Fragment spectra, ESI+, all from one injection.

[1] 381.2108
  (84.0808) 2 = C5H10N+
  (86.0963) 2 = C5H12N+
  (110.0710) 2 = C5H8N3+
  (120.0809) 5 = C8H10N+
  (123.0527) 2 = C4H8N2NaO+
  (124.0368) 2 = C4H7NNaO2+
  (136.0755) 2 = C8H10NO+
  (151.0478) 32 = C5H8N2NaO2+
  (152.0320) 25 = C5H7NNaO3+
  (154.0840) 2 = C6H13NNaO2+
  (169.0584) 41 = C5H10N2NaO3+
  (207.1470) 2 = C10H20N2NaO+
  (219.1463) 2 = C11H20N2NaO+
  (253.1520) 10 = C11H22N2NaO3+
  (336.1900) 23 = C15H27N3NaO4+
  (346.1744) 2
  (364.1838) 14 = C16H27N3NaO5+
  (381.2111) 100 = C16H30N4NaO5+ (precursor)
Result: Likely formula C16H30N4O5 ([M+Na]+, ion C16H30N4NaO5+). Observed at 0.5 min.

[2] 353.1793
  (63.0656) 2
  (68.8958) 2
  (72.0810) 3 = C4H10N+
  (84.0810) 12 = C5H10N+
  (86.0967) 3 = C5H12N+
  (110.0714) 3 = C5H8N3+
  (123.0529) 24 = C4H8N2NaO+
  (151.0477) 3 = C5H8N2NaO2+
  (152.0328) 2
  (169.0586) 14 = C5H10N2NaO3+
  (236.1366) 19 = C10H19N3NaO2+
  (254.1100) 4 = C9H17N3NaO4+
  (264.1317) 12 = C11H19N3NaO3+
  (282.1430) 32 = C11H21N3NaO4+
  (302.9571) 3
  (306.1671) 3
  (335.1696) 5 = C14H24N4NaO4+
  (353.1791) 100 = C14H26N4NaO5+ (precursor)
Result: Likely formula C14H26N4O5 ([M+Na]+, ion C14H26N4NaO5+). Observed at 0.5 min.

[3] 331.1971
  (70.0655) 13 = C4H8N+
  (72.0811) 10 = C4H10N+
  (83.0603) 23 = C4H7N2+
  (84.0445) 34 = C4H6NO+
  (84.0809) 30 = C5H10N+
  (86.0964) 75 = C5H12N+
  (90.0550) 38 = C3H8NO2+
  (129.0659) 37 = C5H9N2O2+
  (129.1024) 22 = C6H13N2O+
  (147.1127) 13 = C6H15N2O2+
  (157.1337) 11 = C8H17N2O+
  (169.1331) 10 = C9H17N2O+
  (196.1448) 84 = C10H18N3O+
  (197.1286) 100 = C10H17N2O2+
  (214.1551) 28 = C10H20N3O2+
  (224.1392) 15 = C11H18N3O2+
  (225.1234) 10 = C11H17N2O3+
  (313.1873) 29 = C14H25N4O4+
Result: Likely formula C14H26N4O5 ([M+H]+, ion C14H27N4O5+). Observed at 0.5 min.
Candidates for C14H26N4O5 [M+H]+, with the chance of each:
- Gln-Leu-Ala, CC(C)CC(NC(=O)C(N)CCC(N)=O)C(=O)NC(C)C(=O)O: 12%
- Gln-Ile-Ala, CCC(C)C(NC(=O)C(N)CCC(N)=O)C(=O)NC(C)C(=O)O: 5%
- something else: 83%

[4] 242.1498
  (83.0605) 100 = C4H7N2+
  (84.0445) 11 = C4H6NO+
  (86.0965) 22 = C5H12N+
  (129.0657) 11 = C5H9N2O2+
  (129.1022) 10 = C6H13N2O+
  (132.1018) 6 = C6H14NO2+
  (196.1444) 42 = C10H18N3O+
  (197.1282) 12 = C10H17N2O2+
  (242.1498) 70 = C11H20N3O3+ (precursor)
Result: The ion is C11H20N3O3+. Likely class: Carboxylic acids and derivatives. Observed at 0.5 min.

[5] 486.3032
  (70.0654) 100 = C4H8N+
  (86.0965) 10 = C5H12N+
  (93.9623) 5
  (115.0865) 20 = C5H11N2O+
  (140.0817) 24 = C6H10N3O+
  (158.0920) 17 = C6H12N3O2+
  (175.1189) 25 = C6H15N4O2+
  (187.1442) 37 = C9H19N2O2+
  (255.1448) 45 = C11H19N4O3+
  (259.2154) 4
  (272.1719) 8 = C11H22N5O3+
  (486.3036) 75 = C21H40N7O6+ (precursor)
Result: Likely formula C21H39N7O6 ([M+H]+, ion C21H40N7O6+). Likely class: Polypeptides. Observed at 0.5 min.

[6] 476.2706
  (60.0449) 26 = C2H6NO+
  (70.0654) 7 = C4H8N+
  (84.0444) 13 = C4H6NO+
  (84.0809) 67 = C5H10N+
  (86.0968) 45 = C5H12N+
  (102.0548) 7 = C4H8NO2+
  (129.0659) 21 = C5H9N2O2+
  (129.1021) 100 = C6H13N2O+
  (130.0862) 44 = C6H12NO2+
  (147.1127) 52 = C6H15N2O2+
  (197.1278) 33 = C10H17N2O2+
  (215.1394) 78 = C10H19N2O3+
  (216.1343) 29 = C9H18N3O3+
  (225.1210) 7
  (234.1448) 81 = C9H20N3O4+
  (312.1516) 7 = C9H22N5O7+
  (458.2603) 31 = C20H36N5O7+
  (476.2731) 45 = C20H38N5O8+ (precursor)
Result: Likely formula C20H37N5O8 ([M+H]+, ion C20H38N5O8+). Likely class: Polypeptides. Observed at 0.5 min.
Candidates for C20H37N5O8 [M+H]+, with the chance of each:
- CCC(C)C(NC(=O)C(N)CCC(=O)O)C(=O)NC(CO)C(=O)NC(CCCCN)C(=O)O (in silico): 8%
- CC(C)CC(NC(=O)C(N)CCC(=O)O)C(=O)NC(CO)C(=O)NC(CCCCN)C(=O)O (in silico): 4%
- something else: 88%

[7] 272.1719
  (60.0560) 9
  (70.0655) 77 = C4H8N+
  (72.0812) 8 = C4H10N+
  (84.0447) 4
  (84.0810) 8 = C5H10N+
  (86.0966) 48 = C5H12N+
  (112.0873) 5 = C5H10N3+
  (116.0705) 19 = C5H10NO2+
  (130.0502) 14
  (140.0817) 9 = C6H10N3O+
  (157.8842) 4
  (158.0926) 8 = C6H12N3O2+
  (175.1190) 97 = C6H15N4O2+
  (187.0708) 7
  (215.1392) 17
  (254.1609) 5 = C11H20N5O2+
  (255.1452) 7 = C11H19N4O3+
  (272.1712) 100 = C11H22N5O3+ (precursor)
Result: Level 3: related to the [M+H]+ ion of 2-(2-amino-5-carbamimidamidopentanamido)-3-methylpentanoic acid, CCC(C)C(NC(=O)C(N)CCCN=C(N)N)C(=O)O, with -CH4 (-16.0313 Da). So [M+H]+ of C11H21N5O3. The formula is firmer than the structure. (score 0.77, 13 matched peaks). Observed at 0.5 min.

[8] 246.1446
  (69.0702) 20 = C5H9+
  (70.0654) 7 = C4H8N+
  (72.0810) 17 = C4H10N+
  (84.0809) 17 = C5H10N+
  (86.0966) 53 = C5H12N+
  (87.0554) 57 = C3H7N2O+
  (110.0235) 25 = C5H4NO2+
  (113.1074) 8 = C6H13N2+
  (132.1021) 18 = C6H14NO2+
  (141.1024) 58 = C7H13N2O+
  (147.1129) 8 = C6H15N2O2+
  (166.0862) 100 = C9H12NO2+
  (183.1130) 8 = C9H15N2O2+
  (187.1077) 57 = C8H15N2O3+
  (200.1276) 20
  (200.1424) 9
  (212.0918) 66
  (229.1189) 21 = C10H17N2O4+
Result: Likely formula C10H19N3O4 ([M+H]+, ion C10H20N3O4+). Observed at 0.6 min.
Candidates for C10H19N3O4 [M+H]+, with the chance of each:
- Asparaginyl-Isoleucine, CCC(C)C(NC(=O)C(N)CC(N)=O)C(=O)O: 18%
- Asn-Leu, CC(C)CC(NC(=O)C(N)CC(N)=O)C(=O)O: 4%
- something else: 78%

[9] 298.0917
  (60.0449) 4 = C2H6NO+
  (65.9568) 3
  (70.0653) 7 = C4H8N+
  (84.0808) 14 = C5H10N+
  (185.0536) 5
  (192.0290) 64 = C9H6NO4+
  (192.1018) 6 = C11H14NO2+
  (216.0647) 5 = C12H10NO3+
  (218.0445) 9 = C11H8NO4+
  (232.0612) 20 = C12H10NO4+
  (244.0606) 19 = C13H10NO4+
  (262.0705) 52 = C13H12NO5+
  (280.0820) 15 = C13H14NO6+
  (280.1166) 5
  (298.0916) 100 = C13H16NO7+ (precursor)
Result: Likely formula C13H15NO7 ([M+H]+, ion C13H16NO7+). Observed at 0.6 min.

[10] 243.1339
  (83.0605) 16 = C4H7N2+
  (84.0445) 51 = C4H6NO+
  (86.0965) 100 = C5H12N+
  (129.0656) 10 = C5H9N2O2+
  (132.1019) 46 = C6H14NO2+
  (197.1285) 41 = C10H17N2O2+
  (243.1332) 5 = C11H19N2O4+ (precursor)
Result: The ion is C11H19N2O4+. Likely class: Carboxylic acids and derivatives. Observed at 0.6 min.

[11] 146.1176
  (84.0446) 13 = C4H6NO+
  (84.0809) 12 = C5H10N+
  (86.0965) 100 = C5H12N+
  (88.9685) 10
  (100.0219) 5
  (100.1124) 6 = C6H14N+
  (118.0650) 8
  (123.9652) 7
  (128.9508) 51
  (130.0500) 7
  (146.1181) 8 = C7H16NO2+ (precursor)
Result: The ion is C7H16NO2+. Likely class: Carboxylic acids and derivatives. Observed at 0.8 min.

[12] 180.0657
  (99.9607) 6
  (106.0653) 11 = C7H8N+
  (108.0444) 100 = C6H6NO+
  (123.8867) 5
  (134.0600) 14 = C8H8NO+
  (152.0705) 51 = C8H10NO2+
  (174.9856) 7
  (180.0673) 9 = C9H10NO3+ (precursor)
Result: The ion is C9H10NO3+. Observed at 1.3 min.
Candidates, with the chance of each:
- 2-[2-formyl-5-(hydroxymethyl)pyrrol-1-yl]propanoic acid, CC(C(=O)O)n1c(C=O)ccc1CO as [M+H-H2O]+ (in silico): 17%
- CC1C(=O)OCc2ccc(C=O)n21 as [M+H]+: 4%
- something else: 79%

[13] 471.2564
  (70.0654) 100 = C4H8N+
  (84.0444) 12 = C4H6NO+
  (101.0711) 39 = C4H9N2O+
  (178.8134) 6
  (184.1085) 10 = C8H14N3O2+
  (195.0763) 10 = C9H11N2O3+
  (212.1031) 7 = C9H14N3O3+
  (226.1179) 12 = C10H16N3O3+
  (242.1489) 33
  (243.1116) 7
  (243.1348) 33
  (306.1077) 12
  (309.7273) 7
  (323.1338) 8 = C14H19N4O5+
  (350.2016) 6
  (357.2131) 10 = C16H29N4O5+
  (469.2548) 6
  (471.2580) 7
Result: Likely formula C20H34N6O7 ([M+H]+, ion C20H35N6O7+). Observed at 2.0 min.
Candidates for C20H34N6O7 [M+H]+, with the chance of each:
- CC(C)CC(NC(=O)C(CCC(N)=O)NC(=O)C1CCCN1C(=O)C(N)CC(N)=O)C(=O)O (in silico): 9%
- CCC(C)C(NC(=O)C(CCC(N)=O)NC(=O)C1CCCN1C(=O)C(N)CC(N)=O)C(=O)O (in silico): 4%
- something else: 87%

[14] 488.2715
  (70.0654) 6 = C4H8N+
  (72.0810) 100 = C4H10N+
  (86.0966) 12 = C5H12N+
  (117.1022) 24 = C5H13N2O+
  (165.8189) 6
  (194.0809) 6 = C10H12NO3+
  (211.1075) 25 = C10H15N2O3+
  (228.1347) 47 = C10H18N3O3+
  (243.1344) 10 = C11H19N2O4+
Result: The ion is C21H38N5O8+. Observed at 2.1 min.

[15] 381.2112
  (86.0965) 5 = C5H12N+
  (169.0587) 31 = C5H10N2NaO3+
  (236.1366) 5 = C10H19N3NaO2+
  (282.1422) 83 = C11H21N3NaO4+
  (283.1483) 6
  (307.9858) 5
  (319.2517) 7
  (381.2104) 100 = C16H30N4NaO5+ (precursor)
Result: Likely formula C16H30N4O5 ([M+Na]+, ion C16H30N4NaO5+). Observed at 2.1 min.

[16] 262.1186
  (70.0655) 9 = C4H8N+
  (87.0553) 8 = C3H7N2O+
  (91.0544) 5 = C7H7+
  (116.0706) 12 = C5H10NO2+
  (120.0808) 100 = C8H10N+
  (130.0650) 33 = C9H8N+
  (172.0760) 16 = C11H10NO+
  (175.0862) 26 = C10H11N2O+
  (217.0974) 12 = C12H13N2O2+
  (234.1239) 18 = C12H16N3O2+
Result: Likely formula C13H15N3O3 ([M+H]+, ion C13H16N3O3+). Likely class: Carboxylic acids and derivatives. Observed at 2.3 min.
Candidates, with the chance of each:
- 2-[(2S,5S)-5-benzyl-3,6-dioxopiperazin-2-yl]acetamide, NC(=O)CC1NC(=O)C(Cc2ccccc2)NC1=O as [M+H]+ (in silico): 15%
- asparaginyl-phenylalanine, NC(=O)CC(N)C(=O)NC(Cc1ccccc1)C(=O)O as [M+H-H2O]+: 8%
- something else: 77%

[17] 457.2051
  (58.9829) 6
  (138.0530) 9 = C5H9NNaO2+
  (219.8698) 6
  (261.0840) 49
  (351.0289) 6
  (358.1377) 94 = C16H21N3NaO5+
  (457.2055) 100 = C21H30N4NaO6+ (precursor)
Result: Likely formula C21H30N4O6 ([M+Na]+, ion C21H30N4NaO6+). Likely class: Polypeptides. Observed at 2.4 min.

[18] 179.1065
  (58.0657) 3
  (93.0696) 4 = C7H9+
  (119.0487) 4 = C8H7O+
  (123.0438) 5 = C7H7O2+
  (179.1065) 100 = C11H15O2+ (precursor)
Result: Likely formula C11H14O2 ([M+H]+, ion C11H15O2+). Observed at 2.4 min.
Candidates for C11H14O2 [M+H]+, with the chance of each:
- Butyl benzoate, CCCCOC(=O)c1ccccc1: 28%
- Isobutyl benzoate, CC(C)COC(=O)c1ccccc1: 4%
- 4-(3-methylbut-2-enyl)benzene-1,2-diol, CC(C)=CCc1ccc(O)c(O)c1: 3%
- something else: 65%

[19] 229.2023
  (57.0095) 4
  (70.0654) 26 = C4H8N+
  (71.0964) 4
  (86.0965) 10 = C5H12N+
  (102.0090) 6
  (113.0710) 8 = C5H9N2O+
  (146.0876) 4
  (155.1178) 65 = C8H15N2O+
  (156.0811) 5
  (212.1759) 18 = C11H22N3O+
  (229.2022) 100 = C11H25N4O+ (precursor)
Result: Likely formula C11H24N4O ([M+H]+, ion C11H25N4O+). Observed at 2.5 min.
Candidates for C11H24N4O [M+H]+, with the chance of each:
- NCCCNCCCCN1CCCNC1=O (in silico): 15%
- N-(3-aminopropyl)-N'-(3-isocyanatopropyl)butane-1,4-diamine, NCCCNCCCCNCCCN=C=O: 3%
- something else: 82%

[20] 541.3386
  (84.0808) 8 = C5H10N+
  (98.0964) 9 = C6H12N+
  (112.1121) 30 = C7H14N+
  (129.1386) 27 = C7H17N2+
  (151.0753) 9 = C9H11O2+
  (155.1178) 8 = C8H15N2O+
  (191.0703) 100 = C11H11O3+
  (248.1278) 17 = C14H18NO3+
  (377.2549) 14 = C20H33N4O3+
  (541.3392) 39 = C30H45N4O5+ (precursor)
Result: Likely formula C30H44N4O5 ([M+H]+, ion C30H45N4O5+). Observed at 2.5 min.

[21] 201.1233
  (60.0448) 24 = C2H6NO+
  (70.0654) 5 = C4H8N+
  (72.0810) 12 = C4H10N+
  (86.0965) 100 = C5H12N+
  (87.0553) 11 = C3H7N2O+
  (128.1066) 23 = C7H14NO+
  (173.1285) 46 = C8H17N2O2+
Result: The ion is C9H17N2O3+. Likely class: Carboxylic acids and derivatives. Observed at 2.5 min.

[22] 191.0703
  (91.9131) 3
  (103.0069) 3
  (105.0699) 3 = C8H9+
  (114.0981) 2
  (119.0168) 3
  (132.0566) 3
  (133.0646) 4 = C9H9O+
  (146.0599) 3
  (148.0410) 2
  (148.0519) 18 = C9H8O2+•
  (160.0514) 10 = C10H8O2+•
  (163.0753) 54 = C10H11O2+
  (176.0467) 4
  (191.0702) 100 = C11H11O3+ (precursor)
Result: The ion is C11H11O3+. Likely class: Cinnamic acids and derivatives. Observed at 2.5 min.

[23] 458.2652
  (72.0811) 82 = C4H10N+
  (86.0966) 7 = C5H12N+
  (107.0491) 15 = C7H7O+
  (112.1121) 7 = C7H14N+
  (123.0442) 13 = C7H7O2+
  (136.0756) 8 = C8H10NO+
  (149.0601) 8 = C9H9O2+
  (165.0547) 11 = C9H9O3+
  (205.1336) 17 = C12H17N2O+
  (206.1176) 100 = C12H16NO2+
  (220.1338) 8 = C13H18NO2+
  (221.1287) 17 = C12H17N2O2+
  (222.1127) 80 = C12H16NO3+
  (236.1290) 8 = C13H18NO3+
  (277.1913) 8 = C16H25N2O2+
  (292.2020) 4 = C16H26N3O2+
  (441.2375) 10 = C25H33N2O5+
  (458.2644) 67 = C25H36N3O5+ (precursor)
Result: Likely formula C25H35N3O5 ([M+H]+, ion C25H36N3O5+). Likely class: Phenols. Observed at 2.6 min.
Candidates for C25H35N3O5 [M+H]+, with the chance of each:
- NCCCCN(CCCNC(=O)CCc1ccc(O)cc1)C(=O)CCc1ccc(O)c(O)c1 (in silico): 10%
- NCCCCN(CCCNC(=O)CCc1ccc(O)c(O)c1)C(=O)CCc1ccc(O)cc1 (in silico): 6%
- something else: 84%

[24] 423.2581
  (59.9309) 6
  (70.0654) 5 = C4H8N+
  (86.0966) 13 = C5H12N+
  (86.9256) 7
  (120.1496) 6
  (225.1214) 27 = C9H18N2NaO3+
  (285.8546) 8
  (324.1889) 61 = C14H27N3NaO4+
  (358.3403) 7
  (423.2597) 100 = C19H36N4NaO5+ (precursor)
Result: Likely formula C19H36N4O5 ([M+Na]+, ion C19H36N4NaO5+). Observed at 2.7 min.

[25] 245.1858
  (56.0499) 14 = C3H6N+
  (70.0655) 14 = C4H8N+
  (72.0811) 100 = C4H10N+
  (86.0966) 58 = C5H12N+
  (104.0530) 25
  (146.1175) 59 = C7H16NO2+
  (172.1155) 48
  (217.1373) 16
Result: Likely formula C12H24N2O3 ([M+H]+, ion C12H25N2O3+). Likely class: Carboxylic acids and derivatives. Observed at 2.7 min.

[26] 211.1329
  (67.0545) 5 = C5H7+
  (69.0702) 14 = C5H9+ from *CC=CCC
  (85.0651) 6 = C5H9O+
  (91.0540) 12 = C7H7+
  (93.0699) 12 = C7H9+
  (95.0493) 5 = C6H7O+
  (105.0698) 18 = C8H9+
  (109.0644) 11 = C7H9O+
  (109.1013) 5 = C8H13+
  (131.0853) 6 = C10H11+
  (133.1013) 100 = C10H13+
  (147.1167) 24 = C11H15+
  (151.0754) 6 = C9H11O2+
  (151.1118) 52 = C10H15O+ from *C1CCC(=O)C1CC=CCC
  (155.0703) 14 = C8H11O3+ from *CC1C(=O)CCC1CC(=O)O
  (175.1122) 4 = C12H15O+
  (193.1222) 28 = C12H17O2+
  (211.1317) 23 = C12H19O3+ (precursor)
Result: Neutral formula C12H18O3 ([M+H]+); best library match Jasmonic acid, SMILES CCC=CCC1C(=O)CCC1CC(=O)O. Observed at 2.7 min.

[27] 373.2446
  (84.0811) 5 = C5H10N+
  (86.0965) 86 = C5H12N+
  (129.1022) 12 = C6H13N2O+
  (132.1023) 11 = C6H14NO2+
  (143.1182) 24 = C7H15N2O+
  (157.1337) 100 = C8H17N2O+
  (171.1129) 5 = C8H15N2O2+
  (185.1283) 38 = C9H17N2O2+
  (189.1236) 22 = C8H17N2O3+
Result: Likely formula C17H32N4O5 ([M+H]+, ion C17H33N4O5+). Likely class: Polypeptides. Observed at 2.7 min.

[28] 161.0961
  (67.0543) 2 = C5H7+
  (79.0544) 3 = C6H7+
  (91.0542) 51 = C7H7+
  (105.0698) 27 = C8H9+
  (116.0496) 9
  (117.0698) 22 = C9H9+
  (119.0855) 44 = C9H11+
  (128.0624) 3
  (131.0858) 3 = C10H11+
  (133.0643) 7 = C9H9O+
  (133.1011) 28 = C10H13+
  (134.0599) 8
  (143.0852) 12 = C11H11+
  (144.0444) 8
  (161.0961) 100 = C11H13O+ (precursor)
Result: The ion is C11H13O+. Observed at 2.8 min.

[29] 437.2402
  (70.0653) 14 = C4H8N+
  (86.0964) 100 = C5H12N+
  (91.9122) 14
  (120.0809) 17 = C8H10N+
  (146.0818) 10 = C6H12NO3+
  (177.1022) 33 = C10H13N2O+
  (205.0968) 13 = C11H13N2O2+
  (278.0516) 8
  (345.7165) 10
  (431.8513) 9
Result: Likely formula C21H32N4O6 ([M+H]+, ion C21H33N4O6+). Likely class: Polypeptides. Observed at 2.8 min.

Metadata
Source: Mus musculus
Mass spectrometer: Q Exactive
Preparation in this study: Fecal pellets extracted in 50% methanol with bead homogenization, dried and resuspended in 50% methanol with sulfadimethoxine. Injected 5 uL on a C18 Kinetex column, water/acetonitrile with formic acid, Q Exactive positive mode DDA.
Sample metadata: latitude and longitude as deposited: 40.10 N, 107.25 W; treatment: vehicle (borate-buffered saline); time: day 62; method: C18 reverse phase, positive mode, Q Exactive; strain: C57BL/6N; material: feces; social defeat: SD; setting: chronic disruption of rhythms
Dataset: ONR Primary - Stool
